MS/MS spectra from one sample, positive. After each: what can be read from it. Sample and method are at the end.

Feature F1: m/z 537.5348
282.2784 (999, C18H36NO+), 281.2946 (282, C18H37N2+), 299.3046 (169, C18H39N2O+), 283.2825 (105)
Assignment: Likely formula C34H68N2O2 ([M+H]+, ion C34H69N2O2+). Likely class: Fatty Acyls. Elutes at 164 s.
Possible structures for C34H68N2O2 [M+H]+ (probability): 0.58 N-[2-(hexadecanoylamino)ethyl]hexadecanamide, CCCCCCCCCCCCCCCC(=O)NCCNC(=O)CCCCCCCCCCCCCCC; 0.42 not listed

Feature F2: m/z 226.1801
100.0756 (999, C5H10NO+ (C8H14O lost)), 226.1798 (731, precursor), 180.1746 (390, C12H22N+ (CH2O2 lost)), 107.0859 (352, C8H11+ (C5H13NO2 lost)), 95.0857 (352, C7H11+ (C6H13NO2 lost)), 57.0703 (289, C4H9+ (C9H15NO2 lost)), 86.0603 (251, C4H8NO+ (C9H16O lost)), 183.2314 (249), 95.9290 (233), 97.9442 (216), 56.0740 (192)
Assignment: The ion is C13H24NO2+. Elutes at 133 s.
Possible structures for C13H25NO3 [M+H-H2O]+ (probability): 0.14 5-(octanoylamino)pentanoic acid, CCCCCCCC(=O)NCCCCC(=O)O (in silico); 0.86 not listed

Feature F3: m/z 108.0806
108.0807 (999, precursor), 67.0545 (12, C5H7+ (C2H3N lost)), 93.0571 (11, C6H7N+•), 79.9183 (9)
Assignment: The ion is C7H10N+. Elutes at 180 s.

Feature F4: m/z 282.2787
282.2783 (999, precursor), 97.1016 (105, C7H13+ (C11H23NO lost)), 271.2380 (81), 69.0703 (81, C5H9+), 57.0703 (76, C4H9+), 180.8403 (73), 91.0539 (70, C7H7+ (C11H29NO lost)), 81.0703 (68, C6H9+), 76.1116 (63), 119.1455 (63), 189.0187 (62)
Assignment: The ion is C18H36NO+. Elutes at 151 s.

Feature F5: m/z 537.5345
282.2783 (999, C18H36NO+), 281.2945 (282, C18H37N2+), 299.3047 (178, C18H39N2O+), 283.2821 (119), 282.3073 (40)
Assignment: Likely formula C34H68N2O2 ([M+H]+, ion C34H69N2O2+). Likely class: Fatty Acyls. Elutes at 184 s.
Possible structures for C34H68N2O2 [M+H]+ (probability): 0.57 N-[2-(hexadecanoylamino)ethyl]hexadecanamide, CCCCCCCCCCCCCCCC(=O)NCCNC(=O)CCCCCCCCCCCCCCC; 0.43 not listed

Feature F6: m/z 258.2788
258.2782 (999, precursor), 58.0655 (246, C3H8N+), 86.0348 (40), 139.1397 (35), 59.9136 (35), 61.9769 (34)
Assignment: The ion is C16H36NO+. Elutes at 143 s.

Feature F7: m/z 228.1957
95.0854 (999, C7H11+ (C6H15NO2 lost)), 109.1008 (643, C8H13+ (C5H13NO2 lost)), 175.1482 (327, C13H19+ (2 H2O + NH3 lost)), 67.0545 (326, C5H7+ (C8H19NO2 lost)), 83.0854 (256, C6H11+ (C7H15NO2 lost)), 81.0701 (206, C6H9+ (C7H17NO2 lost)), 228.1956 (189, precursor), 97.1010 (180, C7H13+ (C6H13NO2 lost)), 210.1861 (159, C13H24NO+ (H2O lost)), 69.0703 (156, C5H9+ (C8H17NO2 lost)), 55.0547 (152, C4H7+ (C9H19NO2 lost)), 213.2310 (142), 217.9642 (138), 147.8237 (135)
Assignment: Likely formula C13H25NO2 ([M+H]+, ion C13H26NO2+). Elutes at 137 s.

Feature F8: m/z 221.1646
221.1648 (999, precursor), 162.1278 (141, C11H16N+ (C2H5NO lost)), 120.0806 (17, C8H10N+ (C5H11NO lost)), 174.0671 (13), 186.8534 (13), 60.0445 (11, C2H6NO+ (C11H15N lost))
Assignment: Likely formula C13H20N2O ([M+H]+, ion C13H21N2O+). Elutes at 6 s.
Possible structures for C13H20N2O [M+H]+ (probability): 0.10 3-(4-propan-2-ylanilino)butanamide, CC(CC(N)=O)Nc1ccc(C(C)C)cc1; 0.90 not listed

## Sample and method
Acquired on: Q Exactive
Method: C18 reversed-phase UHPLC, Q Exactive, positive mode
Run type: blank
Project: SEED - Rat Cecum
Accession: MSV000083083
